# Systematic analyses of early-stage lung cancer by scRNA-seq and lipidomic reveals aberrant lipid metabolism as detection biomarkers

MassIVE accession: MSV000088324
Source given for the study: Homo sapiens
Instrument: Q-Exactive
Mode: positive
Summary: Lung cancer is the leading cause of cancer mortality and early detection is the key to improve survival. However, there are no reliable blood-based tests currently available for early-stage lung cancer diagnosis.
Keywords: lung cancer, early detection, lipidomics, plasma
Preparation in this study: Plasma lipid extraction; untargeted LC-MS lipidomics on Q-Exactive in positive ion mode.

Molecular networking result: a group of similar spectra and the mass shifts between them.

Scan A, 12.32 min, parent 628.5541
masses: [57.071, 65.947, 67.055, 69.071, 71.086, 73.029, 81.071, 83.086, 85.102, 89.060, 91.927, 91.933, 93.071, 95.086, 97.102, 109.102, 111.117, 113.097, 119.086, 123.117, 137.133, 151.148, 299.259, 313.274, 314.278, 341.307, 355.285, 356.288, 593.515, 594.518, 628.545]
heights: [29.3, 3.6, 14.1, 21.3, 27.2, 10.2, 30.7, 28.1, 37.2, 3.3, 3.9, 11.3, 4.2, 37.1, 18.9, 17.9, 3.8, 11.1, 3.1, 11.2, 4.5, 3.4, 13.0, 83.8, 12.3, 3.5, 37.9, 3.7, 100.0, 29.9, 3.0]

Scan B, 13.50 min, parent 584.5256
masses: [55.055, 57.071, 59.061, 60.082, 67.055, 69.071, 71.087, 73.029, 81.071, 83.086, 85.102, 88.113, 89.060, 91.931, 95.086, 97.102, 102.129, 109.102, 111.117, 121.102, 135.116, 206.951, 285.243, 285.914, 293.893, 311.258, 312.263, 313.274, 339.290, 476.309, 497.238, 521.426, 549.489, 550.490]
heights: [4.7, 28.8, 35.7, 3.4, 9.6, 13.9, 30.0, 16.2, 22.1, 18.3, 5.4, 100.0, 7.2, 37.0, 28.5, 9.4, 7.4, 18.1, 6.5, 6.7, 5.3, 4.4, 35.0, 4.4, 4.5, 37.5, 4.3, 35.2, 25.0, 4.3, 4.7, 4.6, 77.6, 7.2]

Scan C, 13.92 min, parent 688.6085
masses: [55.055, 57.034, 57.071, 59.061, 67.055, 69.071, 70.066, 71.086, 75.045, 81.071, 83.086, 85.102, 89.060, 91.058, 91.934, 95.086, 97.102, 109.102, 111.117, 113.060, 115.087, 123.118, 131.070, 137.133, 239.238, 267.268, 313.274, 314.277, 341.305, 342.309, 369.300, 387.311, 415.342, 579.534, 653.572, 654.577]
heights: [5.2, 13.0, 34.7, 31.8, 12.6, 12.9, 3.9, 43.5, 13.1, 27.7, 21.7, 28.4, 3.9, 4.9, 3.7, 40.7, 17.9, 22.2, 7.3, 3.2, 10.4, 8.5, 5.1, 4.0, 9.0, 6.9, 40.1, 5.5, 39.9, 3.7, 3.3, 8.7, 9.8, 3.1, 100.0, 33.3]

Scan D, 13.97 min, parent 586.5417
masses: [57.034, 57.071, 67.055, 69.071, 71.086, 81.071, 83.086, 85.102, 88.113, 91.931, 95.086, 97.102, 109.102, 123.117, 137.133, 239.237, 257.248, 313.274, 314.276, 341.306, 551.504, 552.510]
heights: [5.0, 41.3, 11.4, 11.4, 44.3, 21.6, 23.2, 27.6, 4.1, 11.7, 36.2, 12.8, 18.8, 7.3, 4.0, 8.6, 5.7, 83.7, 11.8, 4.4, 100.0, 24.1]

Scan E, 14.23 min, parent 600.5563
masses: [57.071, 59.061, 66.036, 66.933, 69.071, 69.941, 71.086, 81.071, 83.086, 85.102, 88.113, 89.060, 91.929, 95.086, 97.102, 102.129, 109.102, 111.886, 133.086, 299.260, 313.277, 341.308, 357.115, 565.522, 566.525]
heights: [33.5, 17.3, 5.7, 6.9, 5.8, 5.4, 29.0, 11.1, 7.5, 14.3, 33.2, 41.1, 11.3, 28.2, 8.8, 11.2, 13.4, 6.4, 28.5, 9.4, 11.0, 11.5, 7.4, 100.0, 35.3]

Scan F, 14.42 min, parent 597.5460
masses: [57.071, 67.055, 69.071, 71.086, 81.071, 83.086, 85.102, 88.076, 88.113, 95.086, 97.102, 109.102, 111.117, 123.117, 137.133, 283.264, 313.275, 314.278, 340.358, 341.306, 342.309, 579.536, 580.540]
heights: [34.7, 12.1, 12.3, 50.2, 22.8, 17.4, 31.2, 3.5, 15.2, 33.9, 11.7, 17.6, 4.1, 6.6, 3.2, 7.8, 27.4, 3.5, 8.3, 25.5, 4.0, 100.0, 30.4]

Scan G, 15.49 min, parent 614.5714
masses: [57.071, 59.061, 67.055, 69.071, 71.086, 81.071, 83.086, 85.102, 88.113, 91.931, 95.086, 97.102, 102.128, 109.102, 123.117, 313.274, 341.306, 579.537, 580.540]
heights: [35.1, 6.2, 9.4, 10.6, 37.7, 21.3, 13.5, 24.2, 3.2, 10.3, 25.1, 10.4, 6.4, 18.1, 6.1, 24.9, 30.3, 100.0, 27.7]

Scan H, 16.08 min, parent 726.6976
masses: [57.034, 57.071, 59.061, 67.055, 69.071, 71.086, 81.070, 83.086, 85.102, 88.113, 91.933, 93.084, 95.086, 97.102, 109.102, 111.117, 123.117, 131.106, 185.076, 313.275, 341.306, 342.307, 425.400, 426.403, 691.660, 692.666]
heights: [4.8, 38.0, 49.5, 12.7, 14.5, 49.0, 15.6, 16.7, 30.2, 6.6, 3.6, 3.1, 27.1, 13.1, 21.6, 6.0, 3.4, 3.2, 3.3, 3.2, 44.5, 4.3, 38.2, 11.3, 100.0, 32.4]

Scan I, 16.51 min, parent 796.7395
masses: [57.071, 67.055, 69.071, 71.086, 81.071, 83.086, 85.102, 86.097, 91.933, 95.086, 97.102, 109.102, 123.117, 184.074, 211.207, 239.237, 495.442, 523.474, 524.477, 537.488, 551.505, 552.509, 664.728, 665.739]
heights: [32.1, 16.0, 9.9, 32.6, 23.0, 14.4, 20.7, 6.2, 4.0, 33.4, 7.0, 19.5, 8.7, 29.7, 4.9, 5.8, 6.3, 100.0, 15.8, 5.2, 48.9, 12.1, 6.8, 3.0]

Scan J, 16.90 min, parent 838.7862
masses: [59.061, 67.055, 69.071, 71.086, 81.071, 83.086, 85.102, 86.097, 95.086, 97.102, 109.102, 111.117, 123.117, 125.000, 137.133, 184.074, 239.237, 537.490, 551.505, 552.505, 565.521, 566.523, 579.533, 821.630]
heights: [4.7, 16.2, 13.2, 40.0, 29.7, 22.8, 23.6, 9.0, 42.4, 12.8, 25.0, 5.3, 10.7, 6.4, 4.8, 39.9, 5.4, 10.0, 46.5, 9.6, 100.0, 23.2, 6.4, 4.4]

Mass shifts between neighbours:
A - D: 42.012 (+C2H2O)
G - D: 28.030 (+C2H4)
I - D: 210.198 (+C14H26O)
C - D: 102.067 (+C5H10O2)
J - D: 252.244 (+C17H32O)
D - B: 2.016 (+H2)
E - D: 14.015 (+CH2)
G - F: 17.025 (+H3N)
H - G: 112.126 (+C8H16)

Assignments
A: Ion formula probably C37H74NO6+.
D: Peaks explained: 551.504 C35H67O4+, 313.274 C19H37O3+, 71.086 C5H11+. Fragments are those of a diacylglycerol. Mass fits DG 16:0_16:0, C35H68O5, as [M+NH4]+.
G: Head-group and chain ions give diacylglycerol: DG 16:0_18:0, C37H72O5, [M+NH4]+. The spectrum gives chain length, not branching or attachment site.
I: Fragment formulas: 551.505 C35H67O4+, 523.474 C33H63O4+, 95.086 C7H11+. [M+NH4]+ of TG 46:0, C49H94O6 (rule-based lipid annotation). Sum composition; the individual chains are not resolved.
C: Assigned ions: 653.572 C40H77O6+, 95.086 C7H11+, 71.086 C5H11+. C40H82NO7+; most likely C40H78O7 as [M+NH4]+. No structure assigned. Likely class: Glycerolipids.
J: Assigned ions: 565.521 C36H69O4+, 551.505 C35H67O4+, 95.086 C7H11+. [M+NH4]+ of TG 49:0, C52H100O6 (rule-based lipid annotation). Only the total of carbons and double bonds is known.
B: Ion formula C35H70NO5+; adduct and structure open. Likely class: Glycerolipids.
E: Ion formula C36H74NO5+; adduct and structure open. Likely class: Glycerolipids.
F: Fragments: 579.536 C37H71O4+, 71.086 C5H11+. C37H73O5+; most likely C37H72O5 as [M+H]+. No structure assigned. Likely class: Glycerolipids.
H: Level 3: DG 18:0_24:0 | C45H88O5 | [M+NH4]+.
